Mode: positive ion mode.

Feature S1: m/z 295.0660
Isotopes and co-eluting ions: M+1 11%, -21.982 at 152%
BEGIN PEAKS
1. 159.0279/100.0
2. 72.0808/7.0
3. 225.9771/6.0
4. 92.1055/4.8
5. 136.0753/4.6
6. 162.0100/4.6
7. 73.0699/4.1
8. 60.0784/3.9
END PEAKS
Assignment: Composition C10H8N8NaO2+; not identified further. This ion alone may not settle the call. (p = 0.96). Retention 4.8 min. Collision energy 57.
Peak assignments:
- m/z 159.0279 C5H4N4NaO+

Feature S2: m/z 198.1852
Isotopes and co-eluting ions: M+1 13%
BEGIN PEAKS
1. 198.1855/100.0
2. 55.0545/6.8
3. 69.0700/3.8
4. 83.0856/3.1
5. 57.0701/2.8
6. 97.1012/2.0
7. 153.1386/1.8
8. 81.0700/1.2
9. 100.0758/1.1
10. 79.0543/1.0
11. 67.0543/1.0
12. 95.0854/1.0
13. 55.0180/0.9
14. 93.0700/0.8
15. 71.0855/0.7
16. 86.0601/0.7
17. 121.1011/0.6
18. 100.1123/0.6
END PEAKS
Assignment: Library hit: Azacyclotridecan-2-one; C12H23NO; [M+H]+; C1CCCCCCCCCCC(=O)N1. Ambiguous: N-Octyl-2-pyrrolidone (CCCCCCCCN1CCCC1=O) fits too. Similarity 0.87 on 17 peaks. Retention 5.3 min. Collision energy 57.
Peak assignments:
- m/z 55.0180 C3H3O+
- m/z 55.0545 C4H7+
- m/z 57.0701 C4H9+
- m/z 67.0543 C5H7+
- m/z 69.0700 C5H9+
- m/z 71.0855 C5H11+
- m/z 79.0543 C6H7+
- m/z 81.0700 C6H9+
- m/z 83.0856 C6H11+
- m/z 86.0601 C4H8NO+
- m/z 93.0700 C7H9+
- m/z 95.0854 C7H11+
- m/z 97.1012 C7H13+
- m/z 100.0758 C5H10NO+ loss of C7H14
- m/z 100.1123 C6H14N+ loss of C6H10O
- m/z 121.1011 C9H13+ loss of C3H11NO
- m/z 198.1855 precursor

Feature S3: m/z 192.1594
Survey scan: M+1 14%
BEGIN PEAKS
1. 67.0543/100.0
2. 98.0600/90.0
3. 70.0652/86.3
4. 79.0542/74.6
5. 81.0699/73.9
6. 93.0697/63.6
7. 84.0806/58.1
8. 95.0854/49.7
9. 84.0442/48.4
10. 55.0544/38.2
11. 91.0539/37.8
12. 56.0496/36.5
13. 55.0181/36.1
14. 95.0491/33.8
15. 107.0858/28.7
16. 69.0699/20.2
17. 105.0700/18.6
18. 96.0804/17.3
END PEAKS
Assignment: Composition C9H22NO3+; not identified further. (p = 0.98). Retention 4.6 min. Collision energy 57.
Peak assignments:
- m/z 55.0181 C3H3O+
- m/z 55.0544 C4H7+
- m/z 56.0496 C3H6N+
- m/z 67.0543 C5H7+
- m/z 69.0699 C5H9+
- m/z 70.0652 C4H8N+
- m/z 79.0542 C6H7+
- m/z 81.0699 C6H9+
- m/z 84.0442 C4H6NO+
- m/z 84.0806 C5H10N+
- m/z 91.0539 C7H7+
- m/z 93.0697 C7H9+ loss of C2H13NO3
- m/z 95.0491 C6H7O+ loss of C3H15NO2
- m/z 95.0854 C7H11+ loss of C2H11NO3
- m/z 96.0804 C6H10N+ loss of C3H12O3
- m/z 98.0600 C5H8NO+ loss of C4H14O2
- m/z 105.0700 C8H9+ loss of CH13NO3
- m/z 107.0858 C8H11+ loss of CH11NO3

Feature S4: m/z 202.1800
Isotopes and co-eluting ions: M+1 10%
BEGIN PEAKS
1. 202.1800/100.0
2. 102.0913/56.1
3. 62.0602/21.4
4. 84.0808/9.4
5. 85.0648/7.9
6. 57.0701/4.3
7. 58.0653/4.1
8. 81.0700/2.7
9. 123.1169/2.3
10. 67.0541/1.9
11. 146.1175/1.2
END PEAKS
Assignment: C11H23NO2, seen as [M+H]+. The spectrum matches 4-Hydroxy-1-(2-hydroxyethyl)-2,2,6,6-tetramethylpiperidine, CC1(C)CC(O)CC(C)(C)N1CCO (MSI level 2). Retention 5.4 min. Collision energy 57.
Peak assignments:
- m/z 57.0701 C4H9+
- m/z 58.0653 C3H8N+
- m/z 62.0602 C2H8NO+
- m/z 67.0541 C5H7+
- m/z 81.0700 C6H9+
- m/z 84.0808 C5H10N+ tetrahydropyridinium (piperidine type)
- m/z 85.0648 C5H9O+
- m/z 102.0913 C5H12NO+
- m/z 123.1169 C9H15+ loss of C2H9NO2
- m/z 146.1175 C7H16NO2+ loss of C4H8
- m/z 202.1800 precursor

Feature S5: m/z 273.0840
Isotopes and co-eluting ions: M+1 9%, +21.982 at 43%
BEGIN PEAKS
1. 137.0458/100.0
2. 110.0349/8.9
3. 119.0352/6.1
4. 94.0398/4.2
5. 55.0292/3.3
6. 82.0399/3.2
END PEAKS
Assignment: Composition C10H9N8O2+; not identified further. Likely class: Imidazopyrimidines. (p = 0.98). Retention 4.9 min. Collision energy 57.
Peak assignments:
- m/z 94.0398 C4H4N3+
- m/z 110.0349 C4H4N3O+
- m/z 119.0352 C5H3N4+
- m/z 137.0458 C5H5N4O+

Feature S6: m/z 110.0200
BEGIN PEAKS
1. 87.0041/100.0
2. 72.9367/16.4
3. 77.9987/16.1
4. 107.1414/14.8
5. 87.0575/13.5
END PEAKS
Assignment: No annotation. Retention 4.6 min. Collision energy 57.

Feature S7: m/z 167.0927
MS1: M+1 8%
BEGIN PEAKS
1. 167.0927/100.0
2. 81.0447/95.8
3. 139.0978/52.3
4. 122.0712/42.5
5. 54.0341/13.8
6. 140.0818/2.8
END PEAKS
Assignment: Composition C7H11N4O+; not identified further. (p = 1.00). Retention 5.0 min. Collision energy 57.
Peak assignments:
- m/z 54.0341 C3H4N+
- m/z 81.0447 C4H5N2+ loss of C3H6N2O
- m/z 122.0712 C6H8N3+ loss of CH3NO
- m/z 139.0978 C6H11N4+ loss of CO
- m/z 167.0927 precursor

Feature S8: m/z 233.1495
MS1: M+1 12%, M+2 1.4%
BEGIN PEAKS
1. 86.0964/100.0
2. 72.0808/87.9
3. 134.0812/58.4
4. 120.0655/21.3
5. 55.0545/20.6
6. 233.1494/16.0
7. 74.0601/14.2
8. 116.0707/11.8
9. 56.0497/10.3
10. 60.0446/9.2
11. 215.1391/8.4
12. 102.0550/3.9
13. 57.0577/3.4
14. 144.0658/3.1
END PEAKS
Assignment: Ion C10H21N2O4+, likely [M+H]+ of C10H20N2O4; structure open. Likely class: Carboxylic acids and derivatives. (p = 0.94). Retention 5.4 min. Collision energy 57.
Peak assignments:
- m/z 55.0545 C4H7+
- m/z 56.0497 C3H6N+
- m/z 60.0446 C2H6NO+
- m/z 72.0808 C4H10N+
- m/z 74.0601 C3H8NO+
- m/z 86.0964 C5H12N+
- m/z 116.0707 C5H10NO2+
- m/z 120.0655 C4H10NO3+
- m/z 134.0812 C5H12NO3+ loss of C5H9NO
- m/z 215.1391 C10H19N2O3+ loss of H2O
- m/z 233.1494 precursor
Ranked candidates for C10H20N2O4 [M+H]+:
- COC(=O)C(NC(=O)C(N)C(C)C)C(C)O (in silico): 0.20
- none of these: 0.80

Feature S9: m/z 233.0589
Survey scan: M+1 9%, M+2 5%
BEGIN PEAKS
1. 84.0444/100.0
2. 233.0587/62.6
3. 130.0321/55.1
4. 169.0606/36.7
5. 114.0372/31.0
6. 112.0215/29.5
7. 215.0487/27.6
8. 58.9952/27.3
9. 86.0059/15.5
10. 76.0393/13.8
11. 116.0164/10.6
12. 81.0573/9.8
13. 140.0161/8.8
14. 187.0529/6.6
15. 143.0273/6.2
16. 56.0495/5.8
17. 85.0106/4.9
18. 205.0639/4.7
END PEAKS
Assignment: Composition C8H13N2O4S+; not identified further. Likely class: Carboxylic acids and derivatives. (p = 0.93). Retention 4.6 min. Collision energy 57.
Peak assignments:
- m/z 56.0495 C3H6N+
- m/z 58.9952 C2H3S+
- m/z 76.0393 C2H6NO2+
- m/z 84.0444 C4H6NO+
- m/z 85.0106 C4H5S+
- m/z 86.0059 C3H4NS+
- m/z 112.0215 C5H6NS+
- m/z 114.0372 C5H8NS+
- m/z 116.0164 C4H6NOS+
- m/z 130.0321 C5H8NOS+
- m/z 140.0161 C6H6NOS+ loss of C2H7NO3
- m/z 143.0273 C5H7N2OS+ loss of C3H6O3
- m/z 169.0606 C7H9N2O3+ loss of CH4OS
- m/z 187.0529 C7H11N2O2S+ loss of CH2O2
- m/z 205.0639 C7H13N2O3S+ loss of CO
- m/z 215.0487 C8H11N2O3S+ loss of H2O
- m/z 233.0587 precursor

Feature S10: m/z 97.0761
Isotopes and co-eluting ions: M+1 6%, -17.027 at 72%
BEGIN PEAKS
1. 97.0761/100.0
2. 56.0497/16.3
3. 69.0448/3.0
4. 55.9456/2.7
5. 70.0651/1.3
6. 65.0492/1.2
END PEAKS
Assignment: Composition C5H9N2+; not identified further. (p = 1.00). Retention 4.8 min. Collision energy 57.
Peak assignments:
- m/z 56.0497 C3H6N+ loss of C2H3N
- m/z 69.0448 C3H5N2+ loss of C2H4
- m/z 70.0651 C4H8N+ loss of HCN
- m/z 97.0761 precursor

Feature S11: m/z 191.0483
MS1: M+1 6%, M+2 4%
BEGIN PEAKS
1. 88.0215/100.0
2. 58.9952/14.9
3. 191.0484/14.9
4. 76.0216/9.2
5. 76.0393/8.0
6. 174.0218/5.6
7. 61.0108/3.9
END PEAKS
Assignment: Ion C6H11N2O3S+, likely [M+H]+ of C6H10N2O3S; structure open. Likely class: Carboxylic acids and derivatives. (p = 1.00). Retention 5.4 min. Collision energy 57.
Peak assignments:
- m/z 58.9952 C2H3S+
- m/z 76.0216 C2H6NS+
- m/z 76.0393 C2H6NO2+
- m/z 88.0215 C3H6NS+
- m/z 174.0218 C6H8NO3S+ loss of NH3
- m/z 191.0484 precursor
Ranked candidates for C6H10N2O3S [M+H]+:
- 2-[[(4R)-1,3-thiazolidine-4-carbonyl]amino]acetic acid, O=C(O)CNC(=O)C1CSCN1 (in silico): 0.19
- none of these: 0.81

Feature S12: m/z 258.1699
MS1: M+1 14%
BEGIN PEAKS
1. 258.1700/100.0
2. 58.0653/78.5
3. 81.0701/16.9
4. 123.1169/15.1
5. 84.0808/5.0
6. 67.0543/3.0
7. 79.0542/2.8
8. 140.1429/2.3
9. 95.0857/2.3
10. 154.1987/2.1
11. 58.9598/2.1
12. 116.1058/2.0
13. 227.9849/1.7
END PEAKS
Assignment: Composition C13H24NO4+; not identified further. (p = 1.00). Retention 5.4 min. Collision energy 57.
Peak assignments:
- m/z 58.0653 C3H8N+
- m/z 81.0701 C6H9+
- m/z 84.0808 C5H10N+
- m/z 123.1169 C9H15+
- m/z 258.1700 precursor

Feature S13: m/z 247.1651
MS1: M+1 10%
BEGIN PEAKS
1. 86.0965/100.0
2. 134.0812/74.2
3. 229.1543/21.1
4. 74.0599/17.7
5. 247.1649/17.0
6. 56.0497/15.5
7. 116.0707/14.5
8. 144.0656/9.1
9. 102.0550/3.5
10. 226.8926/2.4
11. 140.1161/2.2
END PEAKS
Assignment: Ion C11H23N2O4+, likely [M+H]+ of C11H22N2O4; structure open. Likely class: Carboxylic acids and derivatives. (p = 1.00). Retention 5.0 min. Collision energy 57.
Peak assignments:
- m/z 56.0497 C3H6N+
- m/z 74.0599 C3H8NO+
- m/z 86.0965 C5H12N+
- m/z 116.0707 C5H10NO2+
- m/z 134.0812 C5H12NO3+
- m/z 144.0656 C6H10NO3+
- m/z 229.1543 C11H21N2O3+ loss of H2O
- m/z 247.1649 precursor
Ranked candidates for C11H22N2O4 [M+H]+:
- CCC(C)C(N)C(=O)NC(C(=O)OC)C(C)O (in silico): 0.10
- none of these: 0.90

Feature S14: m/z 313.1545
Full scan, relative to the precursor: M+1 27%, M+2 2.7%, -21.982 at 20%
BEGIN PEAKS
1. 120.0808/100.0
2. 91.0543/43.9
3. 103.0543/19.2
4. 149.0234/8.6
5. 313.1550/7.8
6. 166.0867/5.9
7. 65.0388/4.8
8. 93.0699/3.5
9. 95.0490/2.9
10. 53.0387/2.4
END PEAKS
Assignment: Neutral formula C18H20N2O3 ([M+H]+); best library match Phe-Phe, SMILES NC(Cc1ccccc1)C(=O)NC(Cc1ccccc1)C(=O)O. Compound class: Organic acids and derivatives > Carboxylic acids and derivatives. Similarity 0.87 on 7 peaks. Retention 5.8 min. Collision energy 57.
Peak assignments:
- m/z 91.0543 C7H7+ benzyl/tropylium
- m/z 93.0699 C7H9+
- m/z 95.0490 C6H7O+
- m/z 103.0543 C8H7+
- m/z 120.0808 C8H10N+ phenylalanine immonium
- m/z 166.0867 C9H12NO2+
- m/z 313.1550 precursor

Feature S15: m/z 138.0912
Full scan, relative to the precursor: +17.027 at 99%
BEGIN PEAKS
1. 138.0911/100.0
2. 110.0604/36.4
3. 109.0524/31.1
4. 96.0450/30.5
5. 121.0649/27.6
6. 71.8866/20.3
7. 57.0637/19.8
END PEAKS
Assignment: Ion C8H12NO+, likely [M+H]+ of C8H11NO; structure open. (p = 0.90). Retention 5.3 min. Collision energy 57.
Peak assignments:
- m/z 96.0450 C5H6NO+ loss of C3H6
- m/z 109.0524 C6H7NO+•
- m/z 110.0604 C6H8NO+ loss of C2H4
- m/z 121.0649 C8H9O+ loss of NH3
- m/z 138.0911 precursor

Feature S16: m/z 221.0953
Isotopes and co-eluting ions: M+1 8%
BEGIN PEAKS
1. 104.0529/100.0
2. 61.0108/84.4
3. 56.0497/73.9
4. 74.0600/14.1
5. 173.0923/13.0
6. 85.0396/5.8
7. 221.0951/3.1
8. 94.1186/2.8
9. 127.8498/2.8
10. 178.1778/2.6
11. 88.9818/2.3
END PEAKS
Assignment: Ion C8H17N2O3S+, likely [M+H]+ of C8H16N2O3S; structure open. Likely class: Carboxylic acids and derivatives. (p = 1.00). Retention 4.6 min. Collision energy 57.
Peak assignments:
- m/z 56.0497 C3H6N+
- m/z 61.0108 C2H5S+
- m/z 74.0600 C3H8NO+
- m/z 85.0396 C3H5N2O+
- m/z 104.0529 C4H10NS+
- m/z 173.0923 C7H13N2O3+ loss of CH4S
- m/z 221.0951 precursor
Ranked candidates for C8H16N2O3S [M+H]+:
- H-Met-Ala-OH, CSCCC(N)C(=O)NC(C)C(=O)O: 0.43
- Alanyl-methionine, CSCCC(NC(=O)C(C)N)C(=O)O: 0.21
- none of these: 0.36

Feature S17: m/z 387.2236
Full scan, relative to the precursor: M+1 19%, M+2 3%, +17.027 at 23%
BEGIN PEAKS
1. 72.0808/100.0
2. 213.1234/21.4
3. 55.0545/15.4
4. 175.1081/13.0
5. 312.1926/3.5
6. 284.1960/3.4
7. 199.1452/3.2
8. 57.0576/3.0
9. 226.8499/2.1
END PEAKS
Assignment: Ion C17H31N4O6+, likely [M+H]+ of C17H30N4O6; structure open. (p = 0.99). Retention 5.7 min. Collision energy 57.
Peak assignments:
- m/z 55.0545 C4H7+
- m/z 72.0808 C4H10N+
- m/z 175.1081 C7H15N2O3+
- m/z 213.1234 C10H17N2O3+
Ranked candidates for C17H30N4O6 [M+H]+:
- CC(=O)NC(C)C(=O)NC(C(=O)NC(C(=O)NCC(=O)O)C(C)C)C(C)C (in silico): 0.14
- none of these: 0.86

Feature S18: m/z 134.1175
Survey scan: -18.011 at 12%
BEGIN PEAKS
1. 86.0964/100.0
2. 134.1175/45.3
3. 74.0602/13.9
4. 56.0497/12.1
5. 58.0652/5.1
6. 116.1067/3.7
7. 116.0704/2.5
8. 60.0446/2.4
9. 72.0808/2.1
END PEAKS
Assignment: Composition C6H16NO2+; not identified further. Likely class: Organonitrogen compounds. (p = 1.00). Retention 5.0 min. Collision energy 57.
Peak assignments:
- m/z 56.0497 C3H6N+ loss of C3H10O2
- m/z 58.0652 C3H8N+ loss of C3H8O2
- m/z 74.0602 C3H8NO+ loss of C3H8O
- m/z 86.0964 C5H12N+ loss of CH4O2
- m/z 134.1175 precursor

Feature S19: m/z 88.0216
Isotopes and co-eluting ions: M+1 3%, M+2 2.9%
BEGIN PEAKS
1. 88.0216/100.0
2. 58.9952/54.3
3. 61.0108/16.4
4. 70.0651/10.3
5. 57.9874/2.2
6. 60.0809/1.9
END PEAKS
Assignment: Composition C3H6NS+; not identified further. May be an in-source fragment. (p = 1.00). Retention 5.4 min. Collision energy 57.
Peak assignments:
- m/z 58.9952 C2H3S+ loss of CH3N
- m/z 61.0108 C2H5S+ loss of HCN
- m/z 88.0216 precursor

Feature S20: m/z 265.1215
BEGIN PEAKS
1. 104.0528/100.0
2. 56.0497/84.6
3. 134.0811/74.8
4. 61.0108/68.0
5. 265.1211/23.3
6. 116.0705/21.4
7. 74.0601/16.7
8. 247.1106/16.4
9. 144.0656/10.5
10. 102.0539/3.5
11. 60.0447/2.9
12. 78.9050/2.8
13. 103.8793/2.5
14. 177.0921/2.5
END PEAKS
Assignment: Ion C10H21N2O4S+, likely [M+H]+ of C10H20N2O4S; structure open. Likely class: Carboxylic acids and derivatives. (p = 0.98). Retention 5.1 min. Collision energy 57.
Peak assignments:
- m/z 56.0497 C3H6N+
- m/z 61.0108 C2H5S+
- m/z 74.0601 C3H8NO+
- m/z 104.0528 C4H10NS+
- m/z 116.0705 C5H10NO2+
- m/z 134.0811 C5H12NO3+
- m/z 144.0656 C6H10NO3+
- m/z 247.1106 C10H19N2O3S+ loss of H2O
- m/z 265.1211 precursor
Ranked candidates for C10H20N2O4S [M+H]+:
- COC(=O)C(NC(=O)C(N)CCSC)C(C)O (in silico): 0.16
- none of these: 0.84

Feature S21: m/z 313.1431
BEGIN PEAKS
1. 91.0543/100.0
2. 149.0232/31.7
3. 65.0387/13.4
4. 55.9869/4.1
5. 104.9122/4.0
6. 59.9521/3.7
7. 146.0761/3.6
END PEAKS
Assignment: Composition C19H21O4+; not identified further. Likely class: Benzene and substituted derivatives. (p = 1.00). Retention 5.1 min. Collision energy 57.
Peak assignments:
- m/z 65.0387 C5H5+
- m/z 91.0543 C7H7+
- m/z 149.0232 C8H5O3+

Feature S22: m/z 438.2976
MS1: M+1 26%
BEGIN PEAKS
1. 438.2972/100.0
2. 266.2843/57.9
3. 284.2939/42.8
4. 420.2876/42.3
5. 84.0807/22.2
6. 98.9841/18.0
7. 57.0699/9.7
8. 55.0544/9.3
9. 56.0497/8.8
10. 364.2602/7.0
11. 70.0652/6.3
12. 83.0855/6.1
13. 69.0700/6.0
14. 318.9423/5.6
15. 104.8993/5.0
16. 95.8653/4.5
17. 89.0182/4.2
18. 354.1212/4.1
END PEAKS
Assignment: Ion C21H45NO6P+, likely [M+H]+ of C21H44NO6P; structure open. Likely class: Glycerophospholipids. (p = 0.95). Retention 5.3 min. Collision energy 57.
Peak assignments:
- m/z 55.0544 C4H7+
- m/z 56.0497 C3H6N+
- m/z 57.0699 C4H9+
- m/z 69.0700 C5H9+
- m/z 70.0652 C4H8N+
- m/z 83.0855 C6H11+
- m/z 84.0807 C5H10N+
- m/z 98.9841 H4O4P+
- m/z 266.2843 C18H36N+
- m/z 284.2939 C18H38NO+
- m/z 364.2602 C18H39NO4P+ loss of C3H6O2
- m/z 420.2876 C21H43NO5P+ loss of H2O
- m/z 438.2972 precursor
Ranked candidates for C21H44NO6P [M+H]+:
- CCCCCCCCCCCCCCC=CNCCOP(=O)(O)OCC(O)CO (in silico): 0.06
- CCCCCCCCCCCCCCC=COCC(CO)OP(=O)(O)OCCN: 0.05
- none of these: 0.89

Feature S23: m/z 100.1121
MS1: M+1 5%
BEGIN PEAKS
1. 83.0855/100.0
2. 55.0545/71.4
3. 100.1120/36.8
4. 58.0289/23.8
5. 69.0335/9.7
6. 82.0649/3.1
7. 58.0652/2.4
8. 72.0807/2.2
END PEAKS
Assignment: Composition C6H14N+; not identified further. Likely class: Organonitrogen compounds. (p = 1.00). Retention 4.8 min. Collision energy 57.
Peak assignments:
- m/z 55.0545 C4H7+ loss of C2H7N
- m/z 83.0855 C6H11+ loss of NH3
- m/z 100.1120 precursor

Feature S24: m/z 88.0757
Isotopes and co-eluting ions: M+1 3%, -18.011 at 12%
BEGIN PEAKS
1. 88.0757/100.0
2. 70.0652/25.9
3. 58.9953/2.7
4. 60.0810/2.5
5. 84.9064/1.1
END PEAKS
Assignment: Composition C4H10NO+; not identified further. May be an in-source fragment. (p = 1.00). Retention 5.7 min. Collision energy 57.
Peak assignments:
- m/z 60.0810 C3H10N+ loss of CO
- m/z 70.0652 C4H8N+ loss of H2O
- m/z 88.0757 precursor

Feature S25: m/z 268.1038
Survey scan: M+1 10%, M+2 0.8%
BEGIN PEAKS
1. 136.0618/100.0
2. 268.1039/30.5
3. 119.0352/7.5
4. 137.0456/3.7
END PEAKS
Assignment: Adenosine, C10H13N5O4, [M+H]+, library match (level 2). SMILES Nc1ncnc2c1ncn2C1OC(CO)C(O)C1O. (Purine nucleosides). Retention 4.8 min. Collision energy 57.
Peak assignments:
- m/z 119.0352 C5H3N4+
- m/z 136.0618 C5H6N5+ protonated adenine
- m/z 137.0456 C5H5N4O+
- m/z 268.1039 precursor

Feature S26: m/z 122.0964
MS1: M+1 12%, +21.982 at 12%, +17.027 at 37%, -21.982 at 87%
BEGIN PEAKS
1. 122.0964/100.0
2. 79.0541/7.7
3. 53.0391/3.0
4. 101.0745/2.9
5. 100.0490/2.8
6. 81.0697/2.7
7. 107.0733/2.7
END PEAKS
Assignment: Composition C8H12N+; not identified further. Likely class: Pyridines and derivatives. (p = 1.00). Retention 4.6 min. Collision energy 57.
Peak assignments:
- m/z 53.0391 C4H5+ loss of C4H7N
- m/z 79.0541 C6H7+ loss of C2H5N
- m/z 81.0697 C6H9+ loss of C2H3N
- m/z 107.0733 C7H9N+•
- m/z 122.0964 precursor

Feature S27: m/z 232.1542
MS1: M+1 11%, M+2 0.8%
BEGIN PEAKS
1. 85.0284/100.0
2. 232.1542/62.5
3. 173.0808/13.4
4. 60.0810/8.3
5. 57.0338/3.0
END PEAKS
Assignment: CAR 4:0, C11H22NO4, [M]+ (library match). The spectrum gives chain length, not branching or attachment site. (acylcarnitine). Retention 5.7 min. Collision energy 57.
Peak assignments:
- m/z 57.0338 C3H5O+
- m/z 60.0810 C3H10N+
- m/z 85.0284 C4H5O2+
- m/z 173.0808 C8H13O4+ loss of C3H9N
- m/z 232.1542 precursor

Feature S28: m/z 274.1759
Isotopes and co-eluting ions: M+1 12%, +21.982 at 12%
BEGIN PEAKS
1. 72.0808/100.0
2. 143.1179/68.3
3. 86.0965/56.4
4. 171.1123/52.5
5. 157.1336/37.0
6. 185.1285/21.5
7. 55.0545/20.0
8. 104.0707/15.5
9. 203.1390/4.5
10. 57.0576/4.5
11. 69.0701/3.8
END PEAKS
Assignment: Ion C12H24N3O4+, likely [M+H]+ of C12H23N3O4; structure open. Likely class: Polypeptides. (p = 0.99). Retention 5.4 min. Collision energy 57.
Peak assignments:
- m/z 55.0545 C4H7+
- m/z 72.0808 C4H10N+
- m/z 86.0965 C5H12N+
- m/z 104.0707 C4H10NO2+
- m/z 143.1179 C7H15N2O+
- m/z 157.1336 C8H17N2O+
- m/z 171.1123 C8H15N2O2+
- m/z 185.1285 C9H17N2O2+ loss of C3H7NO2
- m/z 203.1390 C9H19N2O3+ loss of C3H5NO

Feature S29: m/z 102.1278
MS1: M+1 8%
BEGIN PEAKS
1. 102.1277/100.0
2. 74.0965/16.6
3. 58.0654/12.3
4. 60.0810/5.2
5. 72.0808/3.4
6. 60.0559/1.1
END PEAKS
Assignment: Composition C6H16N+; not identified further. Likely class: Organonitrogen compounds. (p = 1.00). Retention 5.0 min. Collision energy 57.
Peak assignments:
- m/z 58.0654 C3H8N+ loss of C3H8
- m/z 60.0810 C3H10N+ loss of C3H6
- m/z 72.0808 C4H10N+ loss of C2H6
- m/z 74.0965 C4H12N+ loss of C2H4
- m/z 102.1277 precursor

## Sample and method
Species: Homo sapiens
MS platform: Thermo Q Exactive HF hybrid Orbitrap
Treatment: mock infection (DMEM only)
Strain: A549
Time: 4 days
Material: A549 cells
Run details: genotype: Human
Study: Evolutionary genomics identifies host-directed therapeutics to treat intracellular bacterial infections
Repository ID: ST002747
